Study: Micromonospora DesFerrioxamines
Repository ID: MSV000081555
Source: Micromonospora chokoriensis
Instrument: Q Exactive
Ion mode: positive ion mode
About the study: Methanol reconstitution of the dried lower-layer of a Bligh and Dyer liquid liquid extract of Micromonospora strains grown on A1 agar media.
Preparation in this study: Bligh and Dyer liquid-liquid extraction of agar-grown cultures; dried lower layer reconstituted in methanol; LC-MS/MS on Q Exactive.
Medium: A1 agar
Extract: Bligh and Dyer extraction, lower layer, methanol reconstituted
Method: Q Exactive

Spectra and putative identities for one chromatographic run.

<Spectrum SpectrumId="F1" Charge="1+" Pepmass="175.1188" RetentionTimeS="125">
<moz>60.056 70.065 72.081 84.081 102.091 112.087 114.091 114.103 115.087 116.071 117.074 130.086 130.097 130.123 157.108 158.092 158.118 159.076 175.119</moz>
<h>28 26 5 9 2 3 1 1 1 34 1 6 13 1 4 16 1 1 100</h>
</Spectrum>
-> [M+H]+ of Arginine (C6H14N4O2); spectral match. C(=N)(N)NCCCC(N)C(=O)O.
Peaks: 70.065 C4H8N+ (loss of C2H7N3O2); 72.081 C4H10N+ (loss of C2H5N3O2); 112.087 C5H10N3+ (loss of CH5NO2); 114.103 C5H12N3+ (loss of CH3NO2); 115.087 C5H11N2O+ (loss of CH4N2O); 116.071 C5H10NO2+ from *CCCC(N)C(=O)O; 130.097 C5H12N3O+ (loss of CH3NO); 157.108 C6H13N4O+ (loss of H2O); 158.092 C6H12N3O2+ (loss of NH3); 175.119 C6H15N4O2+ (precursor)

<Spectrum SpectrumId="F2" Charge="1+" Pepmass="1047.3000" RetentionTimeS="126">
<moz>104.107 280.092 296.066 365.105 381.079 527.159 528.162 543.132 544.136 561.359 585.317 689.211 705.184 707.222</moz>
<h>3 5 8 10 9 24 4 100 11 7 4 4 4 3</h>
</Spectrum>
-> Unknown.

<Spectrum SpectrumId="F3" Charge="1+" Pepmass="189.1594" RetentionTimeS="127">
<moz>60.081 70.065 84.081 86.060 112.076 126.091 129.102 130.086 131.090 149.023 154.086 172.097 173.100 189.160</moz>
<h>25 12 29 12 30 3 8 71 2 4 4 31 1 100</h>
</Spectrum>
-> The ion is C9H21N2O2+. Estimated probability 1.00.
Structure candidates for C9H20N2O2 [M]+, most likely first: Nepsilon,nepsilon,nepsilon-trimethyllysine, C[N+](C)(C)CCCCC(N)C(=O)[O-], p=0.10; other, p=0.90
Peaks: 60.081 C3H10N+ (loss of C6H11NO2); 70.065 C4H8N+ (loss of C5H13NO2); 84.081 C5H10N+ (loss of C4H11NO2); 86.060 C4H8NO+ (loss of C5H13NO); 112.076 C6H10NO+ (loss of C3H11NO); 126.091 C7H12NO+ (loss of C2H9NO); 129.102 C6H13N2O+ (loss of C3H8O); 130.086 C6H12NO2+ (loss of C3H9N); 189.160 C9H21N2O2+ (precursor)

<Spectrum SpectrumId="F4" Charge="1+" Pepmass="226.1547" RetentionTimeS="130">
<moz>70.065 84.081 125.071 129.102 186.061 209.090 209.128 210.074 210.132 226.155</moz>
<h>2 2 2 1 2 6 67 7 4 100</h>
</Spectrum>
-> C11H20N3O2+; most likely C11H19N3O2 as [M+H]+. No structure assigned. Class: Carboxylic acids and derivatives. Estimated probability 0.95.
Structure candidates for C11H19N3O2 [M+H]+, most likely first: NCCCCC1NC(=O)C2CCCN2C1=O, p=0.40; other, p=0.60
Peaks: 209.128 C11H17N2O2+ (loss of NH3); 226.155 C11H20N3O2+ (precursor)

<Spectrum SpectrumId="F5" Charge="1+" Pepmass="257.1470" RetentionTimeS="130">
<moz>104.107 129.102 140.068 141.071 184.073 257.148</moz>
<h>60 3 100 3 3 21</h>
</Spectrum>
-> The ion is C10H22N2NaO4+. Class: Carboxylic acids and derivatives. Estimated probability 0.93.
Peaks: 104.107 C5H14NO+ (loss of C5H8NNaO3); 140.068 C5H11NNaO2+ (loss of C5H11NO2); 257.148 C10H22N2NaO4+ (precursor)

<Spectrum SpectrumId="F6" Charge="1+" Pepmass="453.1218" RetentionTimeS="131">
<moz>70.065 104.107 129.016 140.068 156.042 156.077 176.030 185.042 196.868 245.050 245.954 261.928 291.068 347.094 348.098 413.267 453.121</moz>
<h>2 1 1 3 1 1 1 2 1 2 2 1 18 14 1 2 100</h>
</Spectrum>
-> C15H26NaO14+; most likely C15H26O14 as [M+Na]+. No structure assigned. Estimated probability 0.96.
Structure candidates for C15H26O14 [M+Na]+, most likely first: A-Mannopyranosyl-(1->2)-a-glucopyran, O=C(O)C(CO)OC1OC(CO)C(O)C(O)C1OC1OC(CO)C(O)C(O)C1O, p=0.05; 2-O-[alpha-glucosyl-(1->6)-glucosyl]-glyceric acid, O=C(O)C(CO)OC1OC(COC2OC(CO)C(O)C(O)C2O)C(O)C(O)C1O, p=0.05; other, p=0.90
Peaks: 129.016 C3H6NaO4+; 185.042 C6H10NaO5+; 245.050 C6H13O10+; 291.068 C9H16NaO9+ (loss of C6H10O5); 347.094 C12H20NaO10+ (loss of C3H6O4); 453.121 C15H26NaO14+ (precursor)

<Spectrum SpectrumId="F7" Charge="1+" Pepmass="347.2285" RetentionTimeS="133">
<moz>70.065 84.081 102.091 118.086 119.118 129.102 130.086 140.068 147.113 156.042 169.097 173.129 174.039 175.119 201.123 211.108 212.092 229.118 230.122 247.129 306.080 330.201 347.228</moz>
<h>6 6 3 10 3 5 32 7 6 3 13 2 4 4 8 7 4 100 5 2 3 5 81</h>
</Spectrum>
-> Best formula C15H30N4O5 as [M+H]+; not identified further.
Peaks: 70.065 C4H8N+; 84.081 C5H10N+; 118.086 C5H12NO2+; 129.102 C6H13N2O+; 130.086 C6H12NO2+; 147.113 C6H15N2O2+; 169.097 C8H13N2O2+ (loss of C7H18N2O3); 201.123 C9H17N2O3+ (loss of C6H14N2O2); 229.118 C10H17N2O4+ (loss of C5H14N2O); 330.201 C15H28N3O5+ (loss of NH3); 347.228 C15H31N4O5+ (precursor)

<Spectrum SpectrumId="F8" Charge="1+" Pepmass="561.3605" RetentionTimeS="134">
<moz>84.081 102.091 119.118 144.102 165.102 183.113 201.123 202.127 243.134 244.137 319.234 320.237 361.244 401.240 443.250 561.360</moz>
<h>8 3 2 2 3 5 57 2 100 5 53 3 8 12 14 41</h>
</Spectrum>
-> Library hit: deferoxamine; C25H48N6O8; [M+H]+; CC(=O)N(O)CCCCCNC(=O)CCC(=O)N(O)CCCCCNC(=O)CCC(=O)N(O)CCCCCN. Belongs to Organic acids and derivatives > Carboxylic acids and derivatives.
Peaks: 84.081 C5H10N+; 102.091 C5H12NO+; 119.118 C5H15N2O+ from *N(O)CCCCCN; 144.102 C7H14NO2+ from *CCCCCN(O)C(C)=O; 165.102 C9H13N2O+; 183.113 C9H15N2O2+; 201.123 C9H17N2O3+; 243.134 C11H19N2O4+ from *C(=O)CCC(=O)NCCCCCN(O)C(C)=O; 319.234 C14H31N4O4+ from *N(O)CCCCCNC(=O)CCC(=O)N(O)CCCCCN; 361.244 C16H33N4O5+; 401.240 C18H33N4O6+ (loss of C7H16N2O2); 443.250 C20H35N4O7+ (loss of C5H14N2O); 561.360 C25H49N6O8+ (precursor)

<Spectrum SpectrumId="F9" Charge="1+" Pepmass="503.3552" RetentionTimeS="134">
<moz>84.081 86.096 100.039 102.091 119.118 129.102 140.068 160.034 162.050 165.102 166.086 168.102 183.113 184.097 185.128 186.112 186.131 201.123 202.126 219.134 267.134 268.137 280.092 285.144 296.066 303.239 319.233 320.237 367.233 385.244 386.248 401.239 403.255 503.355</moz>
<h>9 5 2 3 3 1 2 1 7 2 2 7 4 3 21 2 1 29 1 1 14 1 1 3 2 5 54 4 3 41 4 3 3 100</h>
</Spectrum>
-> C23H47N6O6+; most likely C23H46N6O6 as [M+H]+. No structure assigned. Class: Fatty Acyls. Estimated probability 0.98.
Structure candidates for C23H46N6O6 [M+H]+, most likely first: NCCCCCN(O)C(=O)CCC(=O)NCCCCCNC(=O)CCC(=O)N(O)CCCCCN, p=0.13; NCCCCCNC(=O)CCC(=O)N(O)CCCCCNC(=O)CCC(=O)N(O)CCCCCN (in silico), p=0.10; other, p=0.77
Peaks: 84.081 C5H10N+; 86.096 C5H12N+; 102.091 C5H12NO+; 119.118 C5H15N2O+; 162.050 C4H8N3O4+; 168.102 C9H14NO2+; 183.113 C9H15N2O2+; 184.097 C9H14NO3+; 185.128 C9H17N2O2+; 201.123 C9H17N2O3+; 267.134 C13H19N2O4+; 285.144 C13H21N2O5+; 303.239 C14H31N4O3+; 319.233 C14H31N4O4+ (loss of C9H16N2O2); 385.244 C18H33N4O5+ (loss of C5H14N2O); 401.239 C18H33N4O6+ (loss of C5H14N2); 403.255 C18H35N4O6+ (loss of C5H12N2); 503.355 C23H47N6O6+ (precursor)

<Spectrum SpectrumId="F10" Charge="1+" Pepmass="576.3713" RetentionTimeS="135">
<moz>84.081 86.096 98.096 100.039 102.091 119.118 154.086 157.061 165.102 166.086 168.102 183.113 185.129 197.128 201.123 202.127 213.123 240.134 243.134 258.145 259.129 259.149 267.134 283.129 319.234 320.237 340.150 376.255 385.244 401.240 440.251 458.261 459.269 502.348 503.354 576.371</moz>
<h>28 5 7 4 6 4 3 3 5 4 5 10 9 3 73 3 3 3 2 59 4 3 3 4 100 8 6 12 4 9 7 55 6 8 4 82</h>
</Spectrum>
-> C25H50N7O8+; most likely C25H49N7O8 as [M+H]+. No structure assigned. Estimated probability 0.99.
Structure candidates for C25H49N7O8 [M+H]+, most likely first: NCCCCCN(O)C(=O)CCC(=O)NCCCCCN(O)C(=O)CCC(=O)NCCCCCN(O)C(=O)CN (in silico), p=0.19; CC(=O)NN(O)CCCCCNC(=O)CCC(=O)N(O)CCCCCNC(=O)CCC(=O)N(O)CCCCCN, p=0.12; CC(=O)N(O)CCCCCNC(=O)CCC(=O)N(O)CCCCCN(N)C(=O)CCC(=O)N(O)CCCCCN, p=0.04; other, p=0.65
Peaks: 84.081 C5H10N+; 86.096 C5H12N+; 98.096 C6H12N+; 102.091 C5H12NO+; 165.102 C9H13N2O+; 166.086 C9H12NO2+; 168.102 C9H14NO2+; 183.113 C9H15N2O2+; 185.129 C9H17N2O2+; 201.123 C9H17N2O3+; 258.145 C11H20N3O4+; 259.129 C11H19N2O5+; 319.234 C14H31N4O4+; 376.255 C16H34N5O5+; 385.244 C18H33N4O5+ (loss of C7H17N3O3); 401.240 C18H33N4O6+ (loss of C7H17N3O2); 458.261 C20H36N5O7+ (loss of C5H14N2O); 459.269 C22H39N2O8+ (loss of C3H11N5); 576.371 C25H50N7O8+ (precursor)

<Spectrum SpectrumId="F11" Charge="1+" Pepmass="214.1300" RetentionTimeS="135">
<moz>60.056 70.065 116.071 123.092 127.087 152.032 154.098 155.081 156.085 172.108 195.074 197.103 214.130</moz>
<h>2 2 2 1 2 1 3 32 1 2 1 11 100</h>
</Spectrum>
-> C8H16N5O2+; most likely C8H15N5O2 as [M+H]+. No structure assigned. Class: Carboxylic acids and derivatives. Estimated probability 0.99.
Structure candidates for C8H15N5O2 [M+H]+, most likely first: 2-[3-[(2S)-3,6-dioxopiperazin-2-yl]propyl]guanidine, NC(N)=NCCCC1NC(=O)CNC1=O, p=0.43; CC1(C)C(=O)NC(=O)N1CCN=C(N)N, p=0.03; CN1C(=O)CNC(=O)C1CCN=C(N)N (in silico), p=0.03; other, p=0.51
Peaks: 70.065 C4H8N+ (loss of C4H8N4O2); 116.071 C5H10NO2+ (loss of C3H6N4); 127.087 C6H11N2O+ (loss of C2H5N3O); 154.098 C7H12N3O+ (loss of CH4N2O); 155.081 C7H11N2O2+ (loss of CH5N3); 172.108 C7H14N3O2+ (loss of CH2N2); 197.103 C8H13N4O2+ (loss of NH3); 214.130 C8H16N5O2+ (precursor)

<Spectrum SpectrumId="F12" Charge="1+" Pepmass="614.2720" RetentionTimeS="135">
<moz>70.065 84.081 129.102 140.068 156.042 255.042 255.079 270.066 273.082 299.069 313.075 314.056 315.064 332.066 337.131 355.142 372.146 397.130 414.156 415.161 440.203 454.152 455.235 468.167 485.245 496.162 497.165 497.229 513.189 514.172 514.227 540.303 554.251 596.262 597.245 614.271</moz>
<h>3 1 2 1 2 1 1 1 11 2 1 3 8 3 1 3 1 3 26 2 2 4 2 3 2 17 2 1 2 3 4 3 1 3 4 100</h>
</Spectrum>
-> Level 4: C30H37F2N7O3S | [M+H]+.
Peaks: 70.065 C4H8N+; 84.081 C5H10N+; 129.102 C6H13N2O+; 313.075 C15H13N4O2S+; 397.130 C21H19F2N4S+; 454.152 C23H22F2N5OS+ (loss of C7H16N2O2); 468.167 C24H24F2N5OS+ (loss of C6H14N2O2); 485.245 C28H30FN6O+ (loss of C2H8FNO2S); 497.229 C26H31F2N6S+ (loss of C4H7NO3); 514.172 C25H26F2N5O3S+ (loss of C5H12N2); 540.303 C29H38F2N6O2+•; 554.251 C28H34F2N7OS+ (loss of C2H4O2); 596.262 C30H36F2N7O2S+ (loss of H2O); 597.245 C30H35F2N6O3S+ (loss of NH3); 614.271 C30H38F2N7O3S+ (precursor)
